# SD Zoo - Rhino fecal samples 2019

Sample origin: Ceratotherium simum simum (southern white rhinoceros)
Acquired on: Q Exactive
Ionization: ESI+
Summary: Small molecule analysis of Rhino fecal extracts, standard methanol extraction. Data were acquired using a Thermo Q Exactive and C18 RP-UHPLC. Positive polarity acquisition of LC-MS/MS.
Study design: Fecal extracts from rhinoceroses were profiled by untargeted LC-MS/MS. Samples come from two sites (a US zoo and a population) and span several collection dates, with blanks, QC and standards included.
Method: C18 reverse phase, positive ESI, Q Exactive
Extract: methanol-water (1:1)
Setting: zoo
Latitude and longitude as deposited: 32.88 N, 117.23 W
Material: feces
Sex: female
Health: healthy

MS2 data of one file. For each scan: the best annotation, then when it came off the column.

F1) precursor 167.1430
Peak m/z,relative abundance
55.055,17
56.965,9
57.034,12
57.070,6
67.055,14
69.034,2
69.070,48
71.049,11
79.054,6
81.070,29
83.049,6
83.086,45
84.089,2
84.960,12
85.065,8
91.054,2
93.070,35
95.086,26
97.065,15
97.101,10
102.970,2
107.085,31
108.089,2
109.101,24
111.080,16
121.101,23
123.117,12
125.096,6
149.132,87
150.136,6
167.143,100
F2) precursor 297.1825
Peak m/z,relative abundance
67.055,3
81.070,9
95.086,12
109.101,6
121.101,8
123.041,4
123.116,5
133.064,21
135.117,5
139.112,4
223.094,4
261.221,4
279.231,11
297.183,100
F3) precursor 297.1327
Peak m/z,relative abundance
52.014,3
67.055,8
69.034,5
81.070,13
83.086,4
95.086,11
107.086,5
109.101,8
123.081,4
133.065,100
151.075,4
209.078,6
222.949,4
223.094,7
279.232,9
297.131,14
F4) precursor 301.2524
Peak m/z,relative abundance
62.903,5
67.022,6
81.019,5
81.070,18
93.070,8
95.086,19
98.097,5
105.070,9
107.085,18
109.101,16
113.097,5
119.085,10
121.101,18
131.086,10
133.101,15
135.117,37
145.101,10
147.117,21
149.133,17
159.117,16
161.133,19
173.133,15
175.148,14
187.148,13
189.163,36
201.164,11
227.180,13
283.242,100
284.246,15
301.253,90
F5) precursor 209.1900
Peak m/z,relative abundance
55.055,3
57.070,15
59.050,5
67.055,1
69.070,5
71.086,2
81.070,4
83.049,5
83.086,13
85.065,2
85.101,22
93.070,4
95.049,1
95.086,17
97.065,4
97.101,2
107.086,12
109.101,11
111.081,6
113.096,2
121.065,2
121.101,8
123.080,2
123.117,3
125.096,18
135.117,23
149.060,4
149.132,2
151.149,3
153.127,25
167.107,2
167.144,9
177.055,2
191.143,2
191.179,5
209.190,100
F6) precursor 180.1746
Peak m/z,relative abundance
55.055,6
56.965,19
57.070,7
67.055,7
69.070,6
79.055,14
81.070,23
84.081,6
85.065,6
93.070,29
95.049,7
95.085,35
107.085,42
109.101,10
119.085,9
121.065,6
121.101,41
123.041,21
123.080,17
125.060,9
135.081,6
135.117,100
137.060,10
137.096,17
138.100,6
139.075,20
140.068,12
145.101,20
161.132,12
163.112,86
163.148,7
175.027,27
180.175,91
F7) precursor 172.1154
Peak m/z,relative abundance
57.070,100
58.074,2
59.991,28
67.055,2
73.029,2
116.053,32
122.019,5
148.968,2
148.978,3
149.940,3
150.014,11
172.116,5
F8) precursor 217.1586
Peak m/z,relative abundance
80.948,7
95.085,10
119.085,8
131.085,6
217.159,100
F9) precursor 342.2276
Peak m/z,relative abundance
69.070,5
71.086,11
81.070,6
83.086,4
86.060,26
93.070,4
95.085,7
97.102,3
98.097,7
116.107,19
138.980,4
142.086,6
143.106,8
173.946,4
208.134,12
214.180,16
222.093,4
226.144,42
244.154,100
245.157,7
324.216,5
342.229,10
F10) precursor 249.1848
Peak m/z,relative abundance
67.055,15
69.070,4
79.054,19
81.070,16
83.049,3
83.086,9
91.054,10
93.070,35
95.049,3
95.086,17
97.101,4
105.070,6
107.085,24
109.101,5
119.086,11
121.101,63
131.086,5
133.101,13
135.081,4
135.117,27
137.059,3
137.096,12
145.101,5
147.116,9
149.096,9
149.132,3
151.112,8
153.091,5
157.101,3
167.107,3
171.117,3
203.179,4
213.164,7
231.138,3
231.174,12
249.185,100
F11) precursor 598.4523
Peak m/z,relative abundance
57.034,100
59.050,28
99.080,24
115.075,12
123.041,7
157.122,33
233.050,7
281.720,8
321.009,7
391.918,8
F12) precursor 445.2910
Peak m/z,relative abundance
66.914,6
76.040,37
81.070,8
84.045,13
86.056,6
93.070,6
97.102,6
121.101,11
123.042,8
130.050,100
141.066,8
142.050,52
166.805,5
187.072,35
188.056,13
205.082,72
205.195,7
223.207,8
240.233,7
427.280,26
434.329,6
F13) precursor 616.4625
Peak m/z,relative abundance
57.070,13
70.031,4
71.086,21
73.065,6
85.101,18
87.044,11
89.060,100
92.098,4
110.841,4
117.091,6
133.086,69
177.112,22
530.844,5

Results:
F1 (167.1430): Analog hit: Citronellic acid | CC(C)=CCCC(C)CC(=O)O | [M+H-H2O]+ | delta +14.0157 | +CH2. 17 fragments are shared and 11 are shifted. Ion formula C11H19O+. Probably one more CH2 (methylated form or homolog); the site is not known. Eluted at 4.4 min.
Annotated peaks: 167.143 precursor; 149.132 C11H17+ loss of H2O; 125.096 C8H13O+ loss of C3H6; 123.117 C9H15+ loss of C2H4O; 121.101 C9H13+ loss of C2H6O; 111.080 C7H11O+ loss of C4H8; 109.101 C8H13+ loss of C3H6O; 107.085 C8H11+ loss of C3H8O; 97.101 C7H13+ loss of C4H6O; 97.065 C6H9O+ loss of C5H10; 95.086 C7H11+ loss of C4H8O; 93.070 C7H9+ loss of C4H10O; 91.054 C7H7+ loss of C4H12O; 85.065 C5H9O+ loss of C6H10; 83.086 C6H11+ loss of C5H8O; 83.049 C5H7O+ loss of C6H12; 81.070 C6H9+ loss of C5H10O; 79.054 C6H7+ loss of C5H12O; 71.049 C4H7O+ loss of C7H12; 69.070 C5H9+ loss of C6H10O; 69.034 C4H5O+ loss of C7H14; 67.055 C5H7+ loss of C6H12O; 57.070 C4H9+ loss of C7H10O; 57.034 C3H5O+ loss of C8H14; 55.055 C4H7+ loss of C7H12O
F2 (297.1825): The ion is C18H26NaO2+. This ion alone may not settle the call. Eluted at 5.3 min.
Annotated peaks: 297.183 precursor; 139.112 C9H15O+ loss of C9H11NaO; 135.117 C10H15+ loss of C8H11NaO2; 133.064 C9H9O+ loss of C9H17NaO; 123.116 C9H15+ loss of C9H11NaO2; 123.041 C5H8NaO2+ loss of C13H18; 121.101 C9H13+ loss of C9H13NaO2; 109.101 C8H13+ loss of C10H13NaO2; 95.086 C7H11+; 81.070 C6H9+; 67.055 C5H7+
F3 (297.1327): The ion is C15H21O6+. Likely class: Benzene and substituted derivatives. Eluted at 5.4 min.
Annotated peaks: 297.131 precursor; 151.075 C9H11O2+ loss of C6H10O4; 133.065 C9H9O+ loss of C6H12O5; 109.101 C8H13+ loss of C7H8O6; 107.086 C8H11+ loss of C7H10O6; 95.086 C7H11+; 83.086 C6H11+; 81.070 C6H9+; 69.034 C4H5O+; 67.055 C5H7+
F4 (301.2524): The ion is C21H33O+. Likely class: Steroids and steroid derivatives. Eluted at 6.1 min.
Annotated peaks: 301.253 precursor; 283.242 C21H31+ loss of H2O; 227.180 C17H23+ loss of C4H10O; 201.164 C15H21+ loss of C6H12O; 189.163 C14H21+ loss of C7H12O; 187.148 C14H19+ loss of C7H14O; 175.148 C13H19+ loss of C8H14O; 173.133 C13H17+ loss of C8H16O; 161.133 C12H17+ loss of C9H16O; 159.117 C12H15+ loss of C9H18O; 149.133 C11H17+ loss of C10H16O; 147.117 C11H15+ loss of C10H18O; 145.101 C11H13+ loss of C10H20O; 135.117 C10H15+ loss of C11H18O; 133.101 C10H13+ loss of C11H20O; 131.086 C10H11+ loss of C11H22O; 121.101 C9H13+ loss of C12H20O; 119.085 C9H11+ loss of C12H22O; 113.097 C7H13O+ loss of C14H20; 109.101 C8H13+ loss of C13H20O; 107.085 C8H11+ loss of C13H22O; 105.070 C8H9+ loss of C13H24O; 95.086 C7H11+; 93.070 C7H9+; 81.070 C6H9+
F5 (209.1900): The ion is C14H25O+. Eluted at 5.3 min.
Annotated peaks: 209.190 precursor; 191.179 C14H23+ loss of H2O; 167.144 C11H19O+ loss of C3H6; 153.127 C10H17O+ loss of C4H8; 151.149 C11H19+ loss of C3H6O; 149.132 C11H17+ loss of C3H8O; 135.117 C10H15+ loss of C4H10O; 125.096 C8H13O+ loss of C6H12; 123.117 C9H15+ loss of C5H10O; 123.080 C8H11O+ loss of C6H14; 121.101 C9H13+ loss of C5H12O; 113.096 C7H13O+ loss of C7H12; 111.081 C7H11O+ loss of C7H14; 109.101 C8H13+ loss of C6H12O; 107.086 C8H11+ loss of C6H14O; 97.101 C7H13+ loss of C7H12O; 97.065 C6H9O+ loss of C8H16; 95.086 C7H11+ loss of C7H14O; 95.049 C6H7O+ loss of C8H18; 93.070 C7H9+ loss of C7H16O; 85.101 C6H13+ loss of C8H12O; 85.065 C5H9O+ loss of C9H16; 83.086 C6H11+ loss of C8H14O; 83.049 C5H7O+ loss of C9H18; 81.070 C6H9+ loss of C8H16O; 71.086 C5H11+ loss of C9H14O; 69.070 C5H9+ loss of C9H16O; 67.055 C5H7+ loss of C9H18O; 59.050 C3H7O+ loss of C11H18; 57.070 C4H9+ loss of C10H16O; 55.055 C4H7+ loss of C10H18O
Chance of each structure for C14H26O2 [M+H-H2O]+: 0.30 2,4,7,9-Tetramethyl-5-decyne-4,7-diol, CC(C)CC(C)(O)C#CC(C)(O)CC(C)C; 0.70 something else
F6 (180.1746): The ion is C12H22N+. May be an in-source fragment. Eluted at 4.4 min.
Annotated peaks: 180.175 precursor; 163.148 C12H19+ loss of NH3; 135.117 C10H15+ loss of C2H7N; 121.101 C9H13+ loss of C3H9N; 109.101 C8H13+ loss of C4H9N; 107.085 C8H11+ loss of C4H11N; 95.085 C7H11+ loss of C5H11N; 93.070 C7H9+ loss of C5H13N; 84.081 C5H10N+ loss of C7H12; 81.070 C6H9+ loss of C6H13N; 79.055 C6H7+ loss of C6H15N; 69.070 C5H9+ loss of C7H13N; 67.055 C5H7+ loss of C7H15N; 57.070 C4H9+ loss of C8H13N; 55.055 C4H7+ loss of C8H15N
F7 (172.1154): Likely formula C9H17NS ([M+H]+, ion C9H18NS+). Eluted at 5.7 min.
Annotated peaks: 172.116 precursor; 116.053 C5H10NS+ loss of C4H8; 59.991 CH2NS+ loss of C8H16; 57.070 C4H9+ loss of C5H9NS
Chance of each structure for C9H17NS [M+H]+: 0.12 1-isothiocyanato-2,4,4-trimethylpentane, CC(CN=C=S)CC(C)(C)C; 0.11 1-isothiocyanatooctane, CCCCCCCCN=C=S; 0.09 CC(C)CCCCCN=C=S (in silico); 0.03 1-isothiocyanato-2-methylheptane, CCCCCC(C)CN=C=S; 0.65 something else
F8 (217.1586): The ion is C15H21O+. Eluted at 4.6 min.
Annotated peaks: 217.159 precursor; 131.085 C10H11+ loss of C5H10O; 119.085 C9H11+ loss of C6H10O; 95.085 C7H11+ loss of C8H10O
Chance of each structure for C15H20O [M+H]+: 0.26 CC1=CC2(C)CC3C=CCC13C(=O)C2(C)C; 0.05 11,11-dimethyltricyclo[7.2.2.02,8]trideca-6,12-dien-10-one, CC1(C)C(=O)C2C=CC1C1CCCC=CC21; 0.05 CC1=CC2C(=O)CC1(C)C1CC3(CC3)CC21; 0.04 C=C1C2C(=O)C3CC24CC(C)(C)CC4C13C; 0.60 something else
F9 (342.2276): Tentative composition C18H32NO5+. Eluted at 4.1 min.
Annotated peaks: 342.229 precursor; 324.216 C18H30NO4+ loss of H2O; 244.154 C12H22NO4+ loss of C6H10O; 226.144 C12H20NO3+ loss of C6H12O2; 214.180 C12H24NO2+ loss of C6H8O3; 208.134 C12H18NO2+ loss of C6H14O3; 143.106 C8H15O2+ loss of C10H17NO3; 142.086 C7H12NO2+; 116.107 C6H14NO+; 98.097 C6H12N+; 95.085 C7H11+; 93.070 C7H9+; 86.060 C4H8NO+; 83.086 C6H11+; 81.070 C6H9+; 71.086 C5H11+; 69.070 C5H9+
F10 (249.1848): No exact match. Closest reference: FA 18:3;O ([M+H-H2O]+ 277.2162), shifted by -28.0313 (-C2H4). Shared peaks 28, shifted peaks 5. That gives C16H25O2+. Treat the relationship as a lead only. Eluted at 4.4 min.
Annotated peaks: 249.185 precursor; 231.174 C16H23O+ loss of H2O; 213.164 C16H21+ loss of 2 H2O; 171.117 C13H15+ loss of C3H10O2; 149.132 C11H17+ loss of C5H8O2; 149.096 C10H13O+ loss of C6H12O; 147.116 C11H15+ loss of C5H10O2; 145.101 C11H13+ loss of C5H12O2; 137.096 C9H13O+ loss of C7H12O; 135.117 C10H15+ loss of C6H10O2; 133.101 C10H13+ loss of C6H12O2; 131.086 C10H11+ loss of C6H14O2; 121.101 C9H13+ loss of C7H12O2; 119.086 C9H11+ loss of C7H14O2; 109.101 C8H13+ loss of C8H12O2; 107.085 C8H11+ loss of C8H14O2; 105.070 C8H9+ loss of C8H16O2; 97.101 C7H13+ loss of C9H12O2; 95.086 C7H11+ loss of C9H14O2; 95.049 C6H7O+ loss of C10H18O; 93.070 C7H9+ loss of C9H16O2; 91.054 C7H7+ loss of C9H18O2; 83.086 C6H11+ loss of C10H14O2; 83.049 C5H7O+ loss of C11H18O; 81.070 C6H9+ loss of C10H16O2; 79.054 C6H7+ loss of C10H18O2; 69.070 C5H9+ loss of C11H16O2; 67.055 C5H7+ loss of C11H18O2
F11 (598.4523): Likely formula C30H60O10 ([M+NH4]+, ion C30H64NO10+). Likely class: Organooxygen compounds. Eluted at 6.3 min.
Annotated peaks: 233.050 C5H13O10+; 157.122 C9H17O2+; 115.075 C6H11O2+; 99.080 C6H11O+; 59.050 C3H7O+; 57.034 C3H5O+
Chance of each structure for C30H60O10 [M+NH4]+: 0.18 C=CCOCC(C)OCC(C)OCC(C)OCC(C)OCC(C)OCC(C)OCC(C)OCC(C)OCC(C)O (in silico); 0.05 C=CCOC(C)COC(C)COC(C)COC(C)COC(C)COC(C)COC(C)COC(C)COC(C)CO (in silico); 0.77 something else
F12 (445.2910): Likely formula C22H40N2O7 ([M+H]+, ion C22H41N2O7+). Eluted at 5.1 min.
Annotated peaks: 427.280 C22H39N2O6+ loss of H2O; 223.207 C15H27O+; 205.195 C15H25+; 205.082 C7H13N2O5+; 188.056 C7H10NO5+; 187.072 C7H11N2O4+; 142.050 C6H8NO3+; 141.066 C6H9N2O2+; 130.050 C5H8NO3+; 121.101 C9H13+; 97.102 C7H13+; 93.070 C7H9+; 84.045 C4H6NO+; 81.070 C6H9+; 76.040 C2H6NO2+
F13 (616.4625): Likely formula C30H62O11 ([M+NH4]+, ion C30H66NO11+). Likely class: Organooxygen compounds. Eluted at 6.3 min.
Annotated peaks: 177.112 C8H17O4+; 133.086 C6H13O3+; 117.091 C6H13O2+; 89.060 C4H9O2+; 87.044 C4H7O2+; 85.101 C6H13+; 73.065 C4H9O+; 71.086 C5H11+; 57.070 C4H9+
Chance of each structure for C30H62O11 [M+NH4]+: 0.46 CCCCCCCCCCOCCOCCOCCOCCOCCOCCOCCOCCOCCOCCO; 0.54 something else
